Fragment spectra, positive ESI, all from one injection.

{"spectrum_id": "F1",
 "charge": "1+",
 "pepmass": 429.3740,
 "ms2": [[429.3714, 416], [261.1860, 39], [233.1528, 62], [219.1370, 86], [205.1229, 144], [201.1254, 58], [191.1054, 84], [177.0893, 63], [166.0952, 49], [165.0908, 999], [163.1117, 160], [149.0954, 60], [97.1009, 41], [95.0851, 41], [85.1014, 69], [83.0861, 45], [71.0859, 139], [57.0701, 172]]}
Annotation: Ion formula C29H49O2+; adduct and structure open.
Peak assignments: 57.0701 C4H9+; 71.0859 C5H11+; 83.0861 C6H11+; 85.1014 C6H13+; 95.0851 C7H11+; 97.1009 C7H13+; 149.0954 C10H13O+; 163.1117 C11H15O+; 165.0908 C10H13O2+; 205.1229 C13H17O2+; 219.1370 C14H19O2+; 233.1528 C15H21O2+; 429.3714 C29H49O2+ precursor
Ranked candidates: Cc1c(C)c2c(c(C)c1O)C=CC(C)(CCCC(C)CCCC(C)CCCC(C)C)O2 as [M+H]+ (12%); Tocopherylquinone, CC1=C(C)C(=O)C(CCC(C)(O)CCCC(C)CCCC(C)CCCC(C)C)=C(C)C1=O as [M+H-H2O]+ (9%); Cc1c(C)c2c(c(C)c1O)CCC(C)(CCCC(C)CCCC(C)CCCC(C)(C)O)O2 as [M+H-H2O]+ (4%); 13-hydroxy-alpha-tocopherol, Cc1c(C)c2c(c(C)c1O)CCC(C)(CCCC(C)CCCC(C)CCCC(C)CO)O2 as [M+H-H2O]+ (3%); none of these (72%)

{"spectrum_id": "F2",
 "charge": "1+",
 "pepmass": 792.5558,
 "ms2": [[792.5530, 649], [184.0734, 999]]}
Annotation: C45H79NO8P+; most likely C45H78NO8P as [M+H]+. No structure assigned.
Peak assignments: 184.0734 C5H15NO4P+; 792.5530 C45H79NO8P+ precursor

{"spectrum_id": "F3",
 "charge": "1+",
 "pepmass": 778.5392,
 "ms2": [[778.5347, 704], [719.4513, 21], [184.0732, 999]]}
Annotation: [M+H]+ of PC 36:6, C44H76NO8P (rule-based lipid annotation).
Peak assignments: 184.0732 C5H15NO4P+; 778.5347 C44H77NO8P+ precursor

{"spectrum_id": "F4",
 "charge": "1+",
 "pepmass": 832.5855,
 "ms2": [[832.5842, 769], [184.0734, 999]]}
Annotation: Lipid: PC 40:7 (C48H82NO8P, [M+H]+).
Peak assignments: 184.0734 C5H15NO4P+; 832.5842 C48H83NO8P+ precursor

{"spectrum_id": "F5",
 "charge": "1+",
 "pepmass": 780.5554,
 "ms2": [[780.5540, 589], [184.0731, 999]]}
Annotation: C44H79NO8P+; most likely C44H78NO8P as [M+H]+. No structure assigned.
Peak assignments: 184.0731 C5H15NO4P+; 780.5540 C44H79NO8P+ precursor

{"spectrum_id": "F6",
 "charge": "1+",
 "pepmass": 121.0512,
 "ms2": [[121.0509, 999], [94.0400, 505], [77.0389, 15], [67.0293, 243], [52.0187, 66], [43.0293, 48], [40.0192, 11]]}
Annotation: Neutral formula C5H4N4 ([M+H]+); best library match Purine, SMILES c1ncc2nc[nH]c2n1.
Peak assignments: 52.0187 C3H2N+ (C2H3N3 lost); 67.0293 C3H3N2+ (C2H2N2 lost); 94.0400 C4H4N3+ (HCN lost); 121.0509 C5H5N4+ precursor

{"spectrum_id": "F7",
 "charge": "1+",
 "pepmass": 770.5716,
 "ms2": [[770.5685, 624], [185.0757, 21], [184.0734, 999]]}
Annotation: C43H81NO8P+; most likely C43H80NO8P as [M+H]+. No structure assigned. Likely class: Glycerophospholipids.
Peak assignments: 184.0734 C5H15NO4P+; 770.5685 C43H81NO8P+ precursor

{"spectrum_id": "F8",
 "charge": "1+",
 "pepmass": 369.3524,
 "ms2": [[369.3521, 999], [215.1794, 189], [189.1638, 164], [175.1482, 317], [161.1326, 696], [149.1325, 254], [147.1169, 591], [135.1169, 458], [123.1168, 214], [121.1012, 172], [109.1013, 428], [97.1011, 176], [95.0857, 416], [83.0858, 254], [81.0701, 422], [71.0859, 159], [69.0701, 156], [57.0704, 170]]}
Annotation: Ion formula C27H45+; adduct and structure open.
Peak assignments: 57.0704 C4H9+; 69.0701 C5H9+; 71.0859 C5H11+; 81.0701 C6H9+; 83.0858 C6H11+; 95.0857 C7H11+; 97.1011 C7H13+; 109.1013 C8H13+; 121.1012 C9H13+; 123.1168 C9H15+; 135.1169 C10H15+; 147.1169 C11H15+; 149.1325 C11H17+; 161.1326 C12H17+; 175.1482 C13H19+; 189.1638 C14H21+; 215.1794 C16H23+; 369.3521 C27H45+ precursor

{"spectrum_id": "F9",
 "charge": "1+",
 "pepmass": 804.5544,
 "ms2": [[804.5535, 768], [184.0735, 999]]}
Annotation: [M+H]+ of PC 38:7, C46H78NO8P.
Peak assignments: 184.0735 C5H15NO4P+; 804.5535 C46H79NO8P+ precursor

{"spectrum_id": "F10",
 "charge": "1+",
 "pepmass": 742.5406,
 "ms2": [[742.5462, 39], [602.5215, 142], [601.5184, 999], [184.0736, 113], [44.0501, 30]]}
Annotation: Ion formula C41H77NO8P+; adduct and structure open. Likely class: Glycerophospholipids.
Peak assignments: 184.0736 C5H15NO4P+; 601.5184 C39H69O4+; 742.5462 C41H77NO8P+ precursor

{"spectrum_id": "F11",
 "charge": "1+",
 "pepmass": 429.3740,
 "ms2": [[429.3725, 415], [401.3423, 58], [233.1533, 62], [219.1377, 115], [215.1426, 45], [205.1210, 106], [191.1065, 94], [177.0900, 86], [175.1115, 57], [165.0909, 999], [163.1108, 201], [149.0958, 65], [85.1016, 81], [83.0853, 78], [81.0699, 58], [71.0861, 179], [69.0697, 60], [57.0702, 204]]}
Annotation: Ion formula C29H49O2+; adduct and structure open.
Peak assignments: 57.0702 C4H9+; 69.0697 C5H9+; 71.0861 C5H11+; 81.0699 C6H9+; 83.0853 C6H11+; 85.1016 C6H13+; 149.0958 C10H13O+; 163.1108 C11H15O+; 165.0909 C10H13O2+; 175.1115 C12H15O+; 177.0900 C11H13O2+; 191.1065 C12H15O2+; 215.1426 C15H19O+; 219.1377 C14H19O2+; 233.1533 C15H21O2+; 429.3725 C29H49O2+ precursor
Ranked candidates: Cc1c(C)c2c(c(C)c1O)C=CC(C)(CCCC(C)CCCC(C)CCCC(C)C)O2 as [M+H]+ (12%); Tocopherylquinone, CC1=C(C)C(=O)C(CCC(C)(O)CCCC(C)CCCC(C)CCCC(C)C)=C(C)C1=O as [M+H-H2O]+ (9%); Cc1c(C)c2c(c(C)c1O)CCC(C)(CCCC(C)CCCC(C)CCCC(C)(C)O)O2 as [M+H-H2O]+ (4%); 13-hydroxy-alpha-tocopherol, Cc1c(C)c2c(c(C)c1O)CCC(C)(CCCC(C)CCCC(C)CCCC(C)CO)O2 as [M+H-H2O]+ (3%); none of these (72%)

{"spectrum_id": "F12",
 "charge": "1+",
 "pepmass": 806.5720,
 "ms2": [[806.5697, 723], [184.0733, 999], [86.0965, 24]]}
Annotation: [M+H]+ of PC 38:6, C46H80NO8P.
Peak assignments: 184.0733 C5H15NO4P+; 806.5697 C46H81NO8P+ precursor

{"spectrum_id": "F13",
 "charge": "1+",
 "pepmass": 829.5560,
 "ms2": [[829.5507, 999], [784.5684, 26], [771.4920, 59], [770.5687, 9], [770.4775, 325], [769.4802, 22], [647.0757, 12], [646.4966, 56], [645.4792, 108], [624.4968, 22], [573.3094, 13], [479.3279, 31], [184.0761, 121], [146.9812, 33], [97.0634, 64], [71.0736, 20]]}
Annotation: Unassigned.

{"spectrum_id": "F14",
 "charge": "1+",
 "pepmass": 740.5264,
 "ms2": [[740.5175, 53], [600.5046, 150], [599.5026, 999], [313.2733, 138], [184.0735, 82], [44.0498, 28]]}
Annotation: Ion formula C41H75NO8P+; adduct and structure open.
Peak assignments: 184.0735 C5H15NO4P+; 313.2733 C19H37O3+; 599.5026 C39H67O4+; 740.5175 C41H75NO8P+ precursor

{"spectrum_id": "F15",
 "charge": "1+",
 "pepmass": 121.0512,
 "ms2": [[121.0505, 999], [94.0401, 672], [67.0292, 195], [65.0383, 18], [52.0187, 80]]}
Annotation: [M+H]+ of Purine (C5H4N4); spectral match. c12ncncc1nc[nH]2.
Peak assignments: 52.0187 C3H2N+ (C2H3N3 lost); 67.0292 C3H3N2+ (C2H2N2 lost); 94.0401 C4H4N3+ (HCN lost); 121.0505 C5H5N4+ precursor

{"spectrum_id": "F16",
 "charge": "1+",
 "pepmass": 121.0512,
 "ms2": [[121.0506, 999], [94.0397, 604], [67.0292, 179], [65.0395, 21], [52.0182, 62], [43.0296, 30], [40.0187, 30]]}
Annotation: Purine, C5H4N4, [M+H]+, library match (level 2). SMILES c1ncc2nc[nH]c2n1.
Peak assignments: 40.0187 C2H2N+ (C3H3N3 lost); 52.0182 C3H2N+ (C2H3N3 lost); 67.0292 C3H3N2+ (C2H2N2 lost); 94.0397 C4H4N3+ (HCN lost); 121.0506 C5H5N4+ precursor

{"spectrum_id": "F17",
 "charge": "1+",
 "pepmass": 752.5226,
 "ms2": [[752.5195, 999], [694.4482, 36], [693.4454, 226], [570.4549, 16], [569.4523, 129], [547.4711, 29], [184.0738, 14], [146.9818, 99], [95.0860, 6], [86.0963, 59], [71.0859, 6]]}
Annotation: C40H76NNaO8P+; most likely C40H76NO8P as [M+Na]+. No structure assigned. Likely class: Glycerophospholipids.
Peak assignments: 86.0963 C5H12N+; 146.9818 C2H5NaO4P+; 547.4711 C35H63O4+; 693.4454 C37H67NaO8P+ (C3H9N lost); 752.5195 C40H76NNaO8P+ precursor

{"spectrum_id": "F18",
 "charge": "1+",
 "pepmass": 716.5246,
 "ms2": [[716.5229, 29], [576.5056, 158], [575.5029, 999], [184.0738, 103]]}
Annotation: Ion formula C39H75NO8P+; adduct and structure open.
Peak assignments: 184.0738 C5H15NO4P+; 575.5029 C37H67O4+; 716.5229 C39H75NO8P+ precursor

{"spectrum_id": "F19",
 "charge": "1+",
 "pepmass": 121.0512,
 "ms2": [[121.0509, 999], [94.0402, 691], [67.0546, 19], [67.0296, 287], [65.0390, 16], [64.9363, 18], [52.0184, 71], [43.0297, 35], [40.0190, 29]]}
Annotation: [M+H]+, C5H4N4, c1ncnc2[nH]cnc12, Purine [level 2].
Peak assignments: 40.0190 C2H2N+ (C3H3N3 lost); 52.0184 C3H2N+ (C2H3N3 lost); 67.0296 C3H3N2+ (C2H2N2 lost); 94.0402 C4H4N3+ (HCN lost); 121.0509 C5H5N4+ precursor

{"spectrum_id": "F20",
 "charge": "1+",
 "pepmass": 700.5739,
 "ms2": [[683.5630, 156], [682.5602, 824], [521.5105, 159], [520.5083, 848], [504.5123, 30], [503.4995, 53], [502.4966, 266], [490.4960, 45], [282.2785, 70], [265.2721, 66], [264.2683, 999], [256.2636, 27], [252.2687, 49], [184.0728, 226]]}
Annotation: Lipid: HexCer 18:1;O2/16:0 (C40H77NO8, [M+H]+).
Peak assignments: 252.2687 C17H34N+; 264.2683 C18H34N+; 282.2785 C18H36NO+; 502.4966 C34H64NO+; 520.5083 C34H66NO2+; 682.5602 C40H76NO7+ (H2O lost)

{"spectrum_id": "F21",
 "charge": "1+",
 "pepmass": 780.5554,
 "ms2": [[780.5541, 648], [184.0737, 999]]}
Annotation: C44H79NO8P+; most likely C44H78NO8P as [M+H]+. No structure assigned.
Peak assignments: 184.0737 C5H15NO4P+; 780.5541 C44H79NO8P+ precursor

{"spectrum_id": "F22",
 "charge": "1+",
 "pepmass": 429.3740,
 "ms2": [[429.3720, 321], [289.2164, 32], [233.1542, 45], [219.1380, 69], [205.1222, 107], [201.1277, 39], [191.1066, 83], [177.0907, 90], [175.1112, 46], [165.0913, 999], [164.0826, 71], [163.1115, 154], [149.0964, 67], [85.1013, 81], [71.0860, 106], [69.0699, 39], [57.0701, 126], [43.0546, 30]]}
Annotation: Ion formula C29H49O2+; adduct and structure open. Likely class: Prenol lipids.
Peak assignments: 57.0701 C4H9+; 71.0860 C5H11+; 85.1013 C6H13+; 149.0964 C10H13O+; 163.1115 C11H15O+; 165.0913 C10H13O2+; 175.1112 C12H15O+; 177.0907 C11H13O2+; 191.1066 C12H15O2+; 205.1222 C13H17O2+; 219.1380 C14H19O2+; 233.1542 C15H21O2+; 429.3720 C29H49O2+ precursor

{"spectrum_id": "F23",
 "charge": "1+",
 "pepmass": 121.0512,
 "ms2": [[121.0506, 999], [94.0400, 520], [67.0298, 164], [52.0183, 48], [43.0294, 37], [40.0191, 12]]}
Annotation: Putatively Purine (C5H4N4, [M+H]+): c1ncc2nc[nH]c2n1 Isomers are not excluded.
Peak assignments: 40.0191 C2H2N+ (C3H3N3 lost); 52.0183 C3H2N+ (C2H3N3 lost); 67.0298 C3H3N2+ (C2H2N2 lost); 94.0400 C4H4N3+ (HCN lost); 121.0506 C5H5N4+ precursor

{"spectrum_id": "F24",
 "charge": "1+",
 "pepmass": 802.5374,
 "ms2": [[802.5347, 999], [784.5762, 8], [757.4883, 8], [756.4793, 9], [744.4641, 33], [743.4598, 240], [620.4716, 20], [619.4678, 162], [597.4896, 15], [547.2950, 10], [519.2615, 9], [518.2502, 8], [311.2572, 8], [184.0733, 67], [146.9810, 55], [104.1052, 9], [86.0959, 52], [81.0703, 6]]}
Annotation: C44H78NNaO8P+; most likely C44H78NO8P as [M+Na]+. No structure assigned.
Peak assignments: 86.0959 C5H12N+; 146.9810 C2H5NaO4P+; 743.4598 C41H69NaO8P+ (C3H9N lost); 802.5347 C44H78NNaO8P+ precursor

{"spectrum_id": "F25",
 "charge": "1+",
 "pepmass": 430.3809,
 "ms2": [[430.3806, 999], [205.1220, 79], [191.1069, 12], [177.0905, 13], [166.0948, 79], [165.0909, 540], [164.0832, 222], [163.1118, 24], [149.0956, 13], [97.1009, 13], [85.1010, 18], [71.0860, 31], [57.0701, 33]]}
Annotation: Formula C29H50O2, ion [M]+. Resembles alpha-Tocopherol (Cc1c(C)c2c(c(C)c1O)CCC(C)(CCCC(C)CCCC(C)CCCC(C)C)O2) but not peak for peak; possibly an isomer. Branching and double-bond position are not determined by this spectrum.
Peak assignments: 163.1118 C11H15O+; 165.0909 C10H13O2+; 205.1220 C13H17O2+; 430.3806 C29H50O2+ precursor

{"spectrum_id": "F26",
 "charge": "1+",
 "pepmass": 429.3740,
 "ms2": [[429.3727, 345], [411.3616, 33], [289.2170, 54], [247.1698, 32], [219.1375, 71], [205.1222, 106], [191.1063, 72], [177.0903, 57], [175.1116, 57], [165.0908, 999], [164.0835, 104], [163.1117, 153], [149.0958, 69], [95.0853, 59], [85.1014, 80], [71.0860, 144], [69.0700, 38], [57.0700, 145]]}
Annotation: Ion formula C29H49O2+; adduct and structure open. Likely class: Prenol lipids.
Peak assignments: 57.0700 C4H9+; 71.0860 C5H11+; 85.1014 C6H13+; 95.0853 C7H11+; 149.0958 C10H13O+; 163.1117 C11H15O+; 164.0835 C10H12O2+•; 165.0908 C10H13O2+; 175.1116 C12H15O+; 177.0903 C11H13O2+; 191.1063 C12H15O2+; 205.1222 C13H17O2+; 219.1375 C14H19O2+; 429.3727 C29H49O2+ precursor
Ranked candidates: Cc1c(C)c2c(c(C)c1O)C=CC(C)(CCCC(C)CCCC(C)CCCC(C)C)O2 as [M+H]+ (12%); Tocopherylquinone, CC1=C(C)C(=O)C(CCC(C)(O)CCCC(C)CCCC(C)CCCC(C)C)=C(C)C1=O as [M+H-H2O]+ (9%); Cc1c(C)c2c(c(C)c1O)CCC(C)(CCCC(C)CCCC(C)CCCC(C)(C)O)O2 as [M+H-H2O]+ (4%); 13-hydroxy-alpha-tocopherol, Cc1c(C)c2c(c(C)c1O)CCC(C)(CCCC(C)CCCC(C)CCCC(C)CO)O2 as [M+H-H2O]+ (3%); none of these (72%)

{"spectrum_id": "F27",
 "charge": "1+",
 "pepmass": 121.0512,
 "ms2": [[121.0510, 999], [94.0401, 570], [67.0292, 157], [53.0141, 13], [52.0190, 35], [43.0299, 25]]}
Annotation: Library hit: Purine; C5H4N4; [M+H]+; c1ncc2nc[nH]c2n1.
Peak assignments: 52.0190 C3H2N+ (C2H3N3 lost); 67.0292 C3H3N2+ (C2H2N2 lost); 94.0401 C4H4N3+ (HCN lost); 121.0510 C5H5N4+ precursor

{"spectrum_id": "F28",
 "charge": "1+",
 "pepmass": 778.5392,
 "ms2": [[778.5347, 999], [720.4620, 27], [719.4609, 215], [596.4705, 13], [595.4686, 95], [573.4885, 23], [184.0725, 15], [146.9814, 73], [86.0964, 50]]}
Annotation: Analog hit: PC 34:1 | [M+Na]+ | delta -4.0313 | -H4. Likely C42H78NO8P, observed as [M+Na]+. Probably four fewer hydrogens (two more double bonds or rings); the site is not known.
Peak assignments: 86.0964 C5H12N+; 146.9814 C2H5NaO4P+; 573.4885 C37H65O4+; 719.4609 C39H69NaO8P+ (C3H9N lost); 778.5347 C42H78NNaO8P+ precursor

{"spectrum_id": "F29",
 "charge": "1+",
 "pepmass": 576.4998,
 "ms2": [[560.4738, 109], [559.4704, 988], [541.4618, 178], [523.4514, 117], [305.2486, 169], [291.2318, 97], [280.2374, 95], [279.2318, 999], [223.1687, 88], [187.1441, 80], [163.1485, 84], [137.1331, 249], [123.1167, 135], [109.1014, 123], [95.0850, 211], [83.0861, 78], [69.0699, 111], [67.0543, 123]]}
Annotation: Ion formula C36H66NO4+; adduct and structure open.
Peak assignments: 67.0543 C5H7+; 69.0699 C5H9+; 83.0861 C6H11+; 95.0850 C7H11+; 109.1014 C8H13+; 123.1167 C9H15+; 137.1331 C10H17+; 163.1485 C12H19+; 223.1687 C14H23O2+; 279.2318 C18H31O2+; 291.2318 C19H31O2+; 523.4514 C36H59O2+ (2 H2O + NH3 lost); 541.4618 C36H61O3+ (H2O + NH3 lost); 559.4704 C36H63O4+ (NH3 lost)

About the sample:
Organism: Homo sapiens
Acquired on: 6545 Q-TOF LC/MS
This injection: dose: 05 uL injection
Data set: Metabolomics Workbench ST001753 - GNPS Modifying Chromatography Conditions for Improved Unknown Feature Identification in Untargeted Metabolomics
